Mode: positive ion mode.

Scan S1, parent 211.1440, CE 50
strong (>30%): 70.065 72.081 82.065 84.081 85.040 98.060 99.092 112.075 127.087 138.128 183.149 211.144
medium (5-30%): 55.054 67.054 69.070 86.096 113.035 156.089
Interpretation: C11H19N2O2+; most likely C11H18N2O2 as [M+H]+. No structure assigned. Observed at 5.2 min.
Assigned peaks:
- m/z 55.054 C4H7+
- m/z 67.054 C5H7+
- m/z 69.070 C5H9+
- m/z 70.065 C4H8N+
- m/z 72.081 C4H10N+
- m/z 82.065 C5H8N+
- m/z 84.081 C5H10N+
- m/z 85.040 C3H5N2O+
- m/z 86.096 C5H12N+
- m/z 98.060 C5H8NO+
- m/z 99.092 C5H11N2+
- m/z 112.075 C6H10NO+ (C5H9NO lost)
- m/z 113.035 C4H5N2O2+ (C7H14 lost)
- m/z 127.087 C6H11N2O+ (C5H8O lost)
- m/z 138.128 C9H16N+ (C2H3NO2 lost)
- m/z 183.149 C10H19N2O+ (CO lost)
- m/z 211.144 C11H19N2O2+ precursor

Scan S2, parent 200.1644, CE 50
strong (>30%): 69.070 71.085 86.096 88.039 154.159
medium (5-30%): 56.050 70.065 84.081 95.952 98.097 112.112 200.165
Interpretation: C11H22NO2+; most likely C11H21NO2 as [M+H]+. No structure assigned. Observed at 5.2 min.
Assigned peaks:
- m/z 56.050 C3H6N+
- m/z 69.070 C5H9+
- m/z 70.065 C4H8N+
- m/z 71.085 C5H11+
- m/z 84.081 C5H10N+
- m/z 86.096 C5H12N+
- m/z 88.039 C3H6NO2+
- m/z 98.097 C6H12N+
- m/z 112.112 C7H14N+ (C4H8O2 lost)
- m/z 154.159 C10H20N+ (CH2O2 lost)
- m/z 200.165 C11H22NO2+ precursor

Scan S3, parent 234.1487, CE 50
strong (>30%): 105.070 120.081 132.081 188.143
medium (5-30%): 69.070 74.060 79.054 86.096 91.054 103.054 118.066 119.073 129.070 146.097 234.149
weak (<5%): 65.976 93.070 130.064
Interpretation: The ion is C14H20NO2+. Observed at 5.2 min.
Assigned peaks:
- m/z 69.070 C5H9+
- m/z 74.060 C3H8NO+
- m/z 79.054 C6H7+
- m/z 86.096 C5H12N+
- m/z 91.054 C7H7+
- m/z 93.070 C7H9+
- m/z 103.054 C8H7+
- m/z 105.070 C8H9+
- m/z 118.066 C8H8N+
- m/z 119.073 C8H9N+•
- m/z 120.081 C8H10N+
- m/z 129.070 C10H9+
- m/z 130.064 C9H8N+
- m/z 132.081 C9H10N+
- m/z 146.097 C10H12N+ (C4H8O2 lost)
- m/z 188.143 C13H18N+ (CH2O2 lost)
- m/z 234.149 C14H20NO2+ precursor

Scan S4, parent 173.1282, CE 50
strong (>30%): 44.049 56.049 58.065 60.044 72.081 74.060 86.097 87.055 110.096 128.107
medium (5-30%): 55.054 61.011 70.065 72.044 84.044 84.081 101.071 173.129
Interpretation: The ion is C8H17N2O2+. Observed at 5.2 min.
Assigned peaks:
- m/z 44.049 C2H6N+
- m/z 55.054 C4H7+
- m/z 56.049 C3H6N+
- m/z 58.065 C3H8N+
- m/z 60.044 C2H6NO+
- m/z 70.065 C4H8N+
- m/z 72.044 C3H6NO+
- m/z 72.081 C4H10N+
- m/z 74.060 C3H8NO+ (C5H9NO lost)
- m/z 84.044 C4H6NO+ (C4H11NO lost)
- m/z 84.081 C5H10N+ (C3H7NO2 lost)
- m/z 86.097 C5H12N+ (C3H5NO2 lost)
- m/z 87.055 C3H7N2O+ (C5H10O lost)
- m/z 101.071 C4H9N2O+ (C4H8O lost)
- m/z 110.096 C7H12N+ (CH5NO2 lost)
- m/z 128.107 C7H14NO+ (CH3NO lost)
- m/z 173.129 C8H17N2O2+ precursor

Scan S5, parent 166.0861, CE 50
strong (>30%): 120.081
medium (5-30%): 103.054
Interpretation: Phenylalanine, C9H11NO2, [M+H]+, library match (level 2). SMILES NC(Cc1ccccc1)C(=O)O. Observed at 5.2 min.
Assigned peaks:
- m/z 103.054 C8H7+ (CH5NO2 lost)
- m/z 120.081 C8H10N+ (CH2O2 lost)

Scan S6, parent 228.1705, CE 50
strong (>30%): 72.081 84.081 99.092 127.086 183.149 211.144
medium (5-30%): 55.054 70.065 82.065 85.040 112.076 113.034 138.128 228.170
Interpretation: The ion is C11H22N3O2+. Observed at 5.2 min.
Assigned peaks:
- m/z 55.054 C4H7+
- m/z 70.065 C4H8N+
- m/z 72.081 C4H10N+
- m/z 82.065 C5H8N+
- m/z 84.081 C5H10N+
- m/z 85.040 C3H5N2O+
- m/z 99.092 C5H11N2+
- m/z 112.076 C6H10NO+
- m/z 113.034 C4H5N2O2+
- m/z 127.086 C6H11N2O+
- m/z 138.128 C9H16N+ (C2H6N2O2 lost)
- m/z 183.149 C10H19N2O+ (CH3NO lost)
- m/z 211.144 C11H19N2O2+ (NH3 lost)
- m/z 228.170 C11H22N3O2+ precursor

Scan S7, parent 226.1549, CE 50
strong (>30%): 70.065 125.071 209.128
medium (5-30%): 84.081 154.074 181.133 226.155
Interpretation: C11H20N3O2+; most likely C11H19N3O2 as [M+H]+. No structure assigned. Observed at 5.2 min.
Ranked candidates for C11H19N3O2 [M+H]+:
- NCCCCC1NC(=O)C2CCCN2C1=O (0.30)
- not listed (0.70)
Assigned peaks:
- m/z 70.065 C4H8N+
- m/z 84.081 C5H10N+
- m/z 125.071 C6H9N2O+
- m/z 154.074 C7H10N2O2+•
- m/z 181.133 C10H17N2O+ (CH3NO lost)
- m/z 209.128 C11H17N2O2+ (NH3 lost)
- m/z 226.155 C11H20N3O2+ precursor

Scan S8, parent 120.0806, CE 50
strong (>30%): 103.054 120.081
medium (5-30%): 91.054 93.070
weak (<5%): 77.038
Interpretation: The ion is C8H10N+. Observed at 5.2 min.
Assigned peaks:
- m/z 77.038 C6H5+ (C2H5N lost)
- m/z 91.054 C7H7+ (CH3N lost)
- m/z 93.070 C7H9+ (HCN lost)
- m/z 103.054 C8H7+ (NH3 lost)
- m/z 120.081 C8H10N+ precursor

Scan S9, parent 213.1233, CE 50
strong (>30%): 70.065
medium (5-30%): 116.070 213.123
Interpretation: The ion is C10H17N2O3+. Likely class: Carboxylic acids and derivatives. May be an in-source fragment. Observed at 5.2 min.
Assigned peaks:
- m/z 70.065 C4H8N+
- m/z 116.070 C5H10NO2+ (C5H7NO lost)
- m/z 213.123 C10H17N2O3+ precursor

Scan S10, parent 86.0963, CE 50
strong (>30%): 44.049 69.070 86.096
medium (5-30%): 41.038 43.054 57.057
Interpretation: The ion is C5H12N+. May be an in-source fragment. Observed at 5.3 min.
Assigned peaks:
- m/z 41.038 C3H5+ (C2H7N lost)
- m/z 43.054 C3H7+ (C2H5N lost)
- m/z 44.049 C2H6N+ (C3H6 lost)
- m/z 69.070 C5H9+ (NH3 lost)
- m/z 86.096 C5H12N+ precursor

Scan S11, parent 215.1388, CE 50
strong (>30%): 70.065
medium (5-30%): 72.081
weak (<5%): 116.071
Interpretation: The ion is C10H19N2O3+. Likely class: Carboxylic acids and derivatives. May be an in-source fragment. Observed at 5.3 min.
Assigned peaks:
- m/z 70.065 C4H8N+
- m/z 72.081 C4H10N+
- m/z 116.071 C5H10NO2+ (C5H9NO lost)

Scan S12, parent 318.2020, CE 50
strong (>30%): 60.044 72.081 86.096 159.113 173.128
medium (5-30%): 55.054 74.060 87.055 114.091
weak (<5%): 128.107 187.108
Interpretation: C14H28N3O5+; most likely C14H27N3O5 as [M+H]+. No structure assigned. Likely class: Carboxylic acids and derivatives. Observed at 5.3 min.
Ranked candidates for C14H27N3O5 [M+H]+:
- Ser-Val-Leu, CC(C)CC(NC(=O)C(NC(=O)C(N)CO)C(C)C)C(=O)O (0.12)
- Ser-Leu-Val, CC(C)CC(NC(=O)C(N)CO)C(=O)NC(C(=O)O)C(C)C (0.06)
- Ser-Val-Ile, CCC(C)C(NC(=O)C(NC(=O)C(N)CO)C(C)C)C(=O)O (0.04)
- not listed (0.78)
Assigned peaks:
- m/z 55.054 C4H7+
- m/z 60.044 C2H6NO+
- m/z 72.081 C4H10N+
- m/z 74.060 C3H8NO+
- m/z 86.096 C5H12N+
- m/z 87.055 C3H7N2O+
- m/z 114.091 C6H12NO+
- m/z 128.107 C7H14NO+
- m/z 159.113 C7H15N2O2+
- m/z 173.128 C8H17N2O2+
- m/z 187.108 C8H15N2O3+

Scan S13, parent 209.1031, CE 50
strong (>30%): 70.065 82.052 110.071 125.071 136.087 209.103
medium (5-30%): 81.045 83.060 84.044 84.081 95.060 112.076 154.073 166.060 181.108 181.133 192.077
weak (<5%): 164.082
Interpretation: The ion is C9H13N4O2+. Observed at 5.3 min.
Assigned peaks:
- m/z 70.065 C4H8N+
- m/z 81.045 C4H5N2+
- m/z 83.060 C4H7N2+
- m/z 84.044 C4H6NO+
- m/z 84.081 C5H10N+
- m/z 95.060 C5H7N2+
- m/z 110.071 C5H8N3+ (C4H5NO2 lost)
- m/z 125.071 C6H9N2O+ (C3H4N2O lost)
- m/z 136.087 C7H10N3+ (C2H3NO2 lost)
- m/z 154.073 C7H10N2O2+•
- m/z 164.082 C8H10N3O+ (CH3NO lost)
- m/z 166.060 C7H8N3O2+ (C2H5N lost)
- m/z 181.108 C8H13N4O+ (CO lost)
- m/z 192.077 C9H10N3O2+ (NH3 lost)
- m/z 209.103 C9H13N4O2+ precursor

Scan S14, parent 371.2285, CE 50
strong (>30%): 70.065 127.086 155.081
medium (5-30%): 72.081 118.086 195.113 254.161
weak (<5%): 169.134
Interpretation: C17H31N4O5+; most likely C17H30N4O5 as [M+H]+. No structure assigned. Observed at 5.3 min.
Ranked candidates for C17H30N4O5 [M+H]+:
- CC(C)C(NC(=O)C(NC(=O)C1CCCN1C(=O)CN)C(C)C)C(=O)O (in silico) (0.22)
- not listed (0.78)
Assigned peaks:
- m/z 70.065 C4H8N+
- m/z 72.081 C4H10N+
- m/z 118.086 C5H12NO2+
- m/z 127.086 C6H11N2O+
- m/z 155.081 C7H11N2O2+
- m/z 169.134 C9H17N2O+
- m/z 195.113 C10H15N2O2+

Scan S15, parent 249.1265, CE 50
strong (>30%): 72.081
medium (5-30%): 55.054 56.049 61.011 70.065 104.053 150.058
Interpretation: C10H20N2O3S, [M+H]+, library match (level 2). SMILES CSCCC(NC(=O)C(N)C(C)C)C(=O)O Stereochemistry is not determined. Observed at 5.3 min.
Assigned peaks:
- m/z 55.054 C4H7+
- m/z 56.049 C3H6N+
- m/z 70.065 C4H8N+
- m/z 72.081 C4H10N+ valine immonium
- m/z 104.053 C4H10NS+
- m/z 150.058 C5H12NO2S+ (C5H9NO lost)

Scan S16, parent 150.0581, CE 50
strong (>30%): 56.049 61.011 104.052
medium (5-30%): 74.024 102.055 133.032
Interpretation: Neutral formula C5H11NO2S ([M+H]+); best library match Methionine, SMILES CSCCC(N)C(=O)O. Observed at 5.3 min.
Assigned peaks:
- m/z 56.049 C3H6N+ (C2H6O2S lost)
- m/z 61.011 C2H5S+ (C3H7NO2 lost)
- m/z 102.055 C4H8NO2+ (CH4S lost)
- m/z 104.052 C4H10NS+ (CH2O2 lost)
- m/z 133.032 C5H9O2S+ (NH3 lost)

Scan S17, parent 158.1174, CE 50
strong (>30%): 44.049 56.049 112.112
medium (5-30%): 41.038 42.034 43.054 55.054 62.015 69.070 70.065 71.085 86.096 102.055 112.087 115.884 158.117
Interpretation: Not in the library, but it fragments like Azepane-2-carboxylic acid (O=C(O)C1CCCCCN1) offset by +14.0157 = +CH2. Formula C8H15NO2, [M+H]+. Suggests one more CH2 (methylated form or homolog). Treat the relationship as a lead only. Observed at 5.3 min.
Assigned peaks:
- m/z 41.038 C3H5+
- m/z 42.034 C2H4N+
- m/z 44.049 C2H6N+
- m/z 55.054 C4H7+
- m/z 56.049 C3H6N+
- m/z 69.070 C5H9+ (C3H7NO2 lost)
- m/z 70.065 C4H8N+ (C4H8O2 lost)
- m/z 112.112 C7H14N+ (CH2O2 lost)
- m/z 158.117 C8H16NO2+ precursor

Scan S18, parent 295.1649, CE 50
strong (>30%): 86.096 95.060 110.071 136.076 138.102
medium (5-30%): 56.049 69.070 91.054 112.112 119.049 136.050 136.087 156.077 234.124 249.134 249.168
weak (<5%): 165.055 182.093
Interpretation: [M+H]+ of C15H22N2O4: H-Leu-Tyr-OH, CC(C)CC(N)C(=O)NC(Cc1ccc(O)cc1)C(=O)O, or an isomer much like it. Observed at 5.3 min.
Ranked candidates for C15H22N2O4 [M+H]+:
- H-Leu-Tyr-OH, CC(C)CC(N)C(=O)NC(Cc1ccc(O)cc1)C(=O)O (0.29)
- Ile-Tyr, CCC(C)C(N)C(=O)NC(Cc1ccc(O)cc1)C(=O)O (0.14)
- not listed (0.57)
Assigned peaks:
- m/z 56.049 C3H6N+
- m/z 69.070 C5H9+
- m/z 86.096 C5H12N+
- m/z 91.054 C7H7+
- m/z 95.060 C5H7N2+
- m/z 112.112 C7H14N+
- m/z 119.049 C8H7O+
- m/z 136.076 C8H10NO+
- m/z 165.055 C9H9O3+

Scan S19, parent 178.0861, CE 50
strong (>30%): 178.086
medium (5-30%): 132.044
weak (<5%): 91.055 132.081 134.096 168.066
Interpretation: The ion is C10H12NO2+. Observed at 5.3 min.
Assigned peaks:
- m/z 91.055 C7H7+ (C3H5NO2 lost)
- m/z 132.044 C8H6NO+ (C2H6O lost)
- m/z 132.081 C9H10N+ (CH2O2 lost)
- m/z 134.096 C9H12N+ (CO2 lost)
- m/z 178.086 C10H12NO2+ precursor

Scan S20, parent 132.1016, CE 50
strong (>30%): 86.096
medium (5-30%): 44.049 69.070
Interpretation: Formula C6H13NO2, ion [M+H]+. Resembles Leucine (CC(C)CC(N)C(=O)O) but not peak for peak; possibly an isomer. The isomer Isoleucine (CCC(C)C(N)C(=O)O) fits about as well. Observed at 5.3 min.
Assigned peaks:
- m/z 44.049 C2H6N+ (C4H8O2 lost)
- m/z 69.070 C5H9+ (CH5NO2 lost)
- m/z 86.096 C5H12N+ (CH2O2 lost)

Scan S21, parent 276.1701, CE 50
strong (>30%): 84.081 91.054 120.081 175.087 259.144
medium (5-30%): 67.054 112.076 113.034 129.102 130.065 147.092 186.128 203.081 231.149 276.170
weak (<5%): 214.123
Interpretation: The ion is C15H22N3O2+. Observed at 5.3 min.
Assigned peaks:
- m/z 67.054 C5H7+
- m/z 84.081 C5H10N+
- m/z 91.054 C7H7+
- m/z 112.076 C6H10NO+
- m/z 113.034 C4H5N2O2+
- m/z 120.081 C8H10N+
- m/z 129.102 C6H13N2O+
- m/z 130.065 C9H8N+
- m/z 147.092 C9H11N2+
- m/z 175.087 C10H11N2O+
- m/z 186.128 C13H16N+ (C2H6N2O2 lost)
- m/z 203.081 C11H11N2O2+ (C4H11N lost)
- m/z 214.123 C14H16NO+ (CH6N2O lost)
- m/z 231.149 C14H19N2O+ (CH3NO lost)
- m/z 259.144 C15H19N2O2+ (NH3 lost)
- m/z 276.170 C15H22N3O2+ precursor

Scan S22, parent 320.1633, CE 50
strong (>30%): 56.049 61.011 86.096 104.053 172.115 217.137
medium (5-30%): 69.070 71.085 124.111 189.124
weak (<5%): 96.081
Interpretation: C13H26N3O4S+; most likely C13H25N3O4S as [M+H]+. No structure assigned. Likely class: Carboxylic acids and derivatives. Observed at 5.3 min.
Ranked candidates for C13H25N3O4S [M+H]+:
- Met-Ile-Gly, CCC(C)C(NC(=O)C(N)CCSC)C(=O)NCC(=O)O (0.35)
- Met-Leu-Gly, CSCCC(N)C(=O)NC(CC(C)C)C(=O)NCC(=O)O (0.08)
- not listed (0.57)
Assigned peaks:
- m/z 56.049 C3H6N+
- m/z 61.011 C2H5S+
- m/z 69.070 C5H9+
- m/z 71.085 C5H11+
- m/z 86.096 C5H12N+
- m/z 96.081 C6H10N+
- m/z 104.053 C4H10NS+
- m/z 124.111 C8H14N+
- m/z 172.115 C9H18NS+
- m/z 189.124 C8H17N2O3+
- m/z 217.137 C10H21N2OS+

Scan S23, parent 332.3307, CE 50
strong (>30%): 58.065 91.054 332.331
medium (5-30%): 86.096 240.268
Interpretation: The ion is C23H42N+. Observed at 5.3 min.
Assigned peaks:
- m/z 58.065 C3H8N+
- m/z 86.096 C5H12N+
- m/z 91.054 C7H7+
- m/z 240.268 C16H34N+ (C7H8 lost)
- m/z 332.331 C23H42N+ precursor

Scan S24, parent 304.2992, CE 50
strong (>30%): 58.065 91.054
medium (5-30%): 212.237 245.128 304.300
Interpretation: The ion is C21H38N+. Likely class: Benzene and substituted derivatives. Observed at 5.3 min.
Assigned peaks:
- m/z 58.065 C3H8N+
- m/z 91.054 C7H7+
- m/z 212.237 C14H30N+ (C7H8 lost)
- m/z 304.300 C21H38N+ precursor

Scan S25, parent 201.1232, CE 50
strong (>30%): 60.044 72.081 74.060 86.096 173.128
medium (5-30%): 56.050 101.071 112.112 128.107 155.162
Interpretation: The ion is C9H17N2O3+. Observed at 5.3 min.
Assigned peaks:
- m/z 56.050 C3H6N+
- m/z 60.044 C2H6NO+
- m/z 72.081 C4H10N+
- m/z 74.060 C3H8NO+
- m/z 86.096 C5H12N+
- m/z 101.071 C4H9N2O+
- m/z 112.112 C7H14N+ (C2H3NO3 lost)
- m/z 128.107 C7H14NO+ (C2H3NO2 lost)
- m/z 173.128 C8H17N2O2+ (CO lost)

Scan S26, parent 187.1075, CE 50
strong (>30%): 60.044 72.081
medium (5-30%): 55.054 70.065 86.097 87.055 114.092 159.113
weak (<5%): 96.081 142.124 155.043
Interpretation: The ion is C8H15N2O3+. May be an in-source fragment. Observed at 5.3 min.
Assigned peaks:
- m/z 55.054 C4H7+
- m/z 60.044 C2H6NO+
- m/z 70.065 C4H8N+
- m/z 72.081 C4H10N+
- m/z 86.097 C5H12N+
- m/z 87.055 C3H7N2O+
- m/z 96.081 C6H10N+ (C2H5NO3 lost)
- m/z 114.092 C6H12NO+ (C2H3NO2 lost)
- m/z 159.113 C7H15N2O2+ (CO lost)

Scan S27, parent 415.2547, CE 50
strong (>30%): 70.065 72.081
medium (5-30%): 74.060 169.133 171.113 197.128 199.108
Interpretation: C19H35N4O6+; most likely C19H34N4O6 as [M+H]+. No structure assigned. Observed at 5.3 min.
Ranked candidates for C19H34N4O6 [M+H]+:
- CC(C)C(NC(=O)C(NC(=O)C1CCCN1C(=O)C(N)C(C)O)C(C)C)C(=O)O (in silico) (0.21)
- not listed (0.79)
Assigned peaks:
- m/z 70.065 C4H8N+
- m/z 72.081 C4H10N+
- m/z 74.060 C3H8NO+
- m/z 169.133 C9H17N2O+
- m/z 171.113 C8H15N2O2+
- m/z 197.128 C10H17N2O2+
- m/z 199.108 C9H15N2O3+

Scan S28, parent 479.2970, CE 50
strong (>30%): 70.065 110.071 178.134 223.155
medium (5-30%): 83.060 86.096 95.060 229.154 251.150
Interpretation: The ion is C23H39N6O5+. Likely class: Polypeptides. Observed at 5.3 min.
Assigned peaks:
- m/z 70.065 C4H8N+
- m/z 83.060 C4H7N2+
- m/z 86.096 C5H12N+
- m/z 95.060 C5H7N2+
- m/z 110.071 C5H8N3+
- m/z 178.134 C10H16N3+
- m/z 223.155 C11H19N4O+
- m/z 229.154 C11H21N2O3+
- m/z 251.150 C12H19N4O2+

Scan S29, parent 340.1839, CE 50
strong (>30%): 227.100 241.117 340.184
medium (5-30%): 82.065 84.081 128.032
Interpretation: C14H27N3NaO5+; most likely C14H27N3O5 as [M+Na]+. No structure assigned. Observed at 5.3 min.
Assigned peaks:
- m/z 82.065 C5H8N+
- m/z 84.081 C5H10N+
- m/z 128.032 C3H7NNaO3+
- m/z 227.100 C8H16N2NaO4+
- m/z 241.117 C9H18N2NaO4+ (C5H9NO lost)
- m/z 340.184 C14H27N3NaO5+ precursor

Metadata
Sample origin: Escherichia coli
MS platform: Thermo Orbitrap Exploris 240
Dose: 4x MIC
Strain: clinical isolate
Material: culture supernatant
Time: 2 h
Project: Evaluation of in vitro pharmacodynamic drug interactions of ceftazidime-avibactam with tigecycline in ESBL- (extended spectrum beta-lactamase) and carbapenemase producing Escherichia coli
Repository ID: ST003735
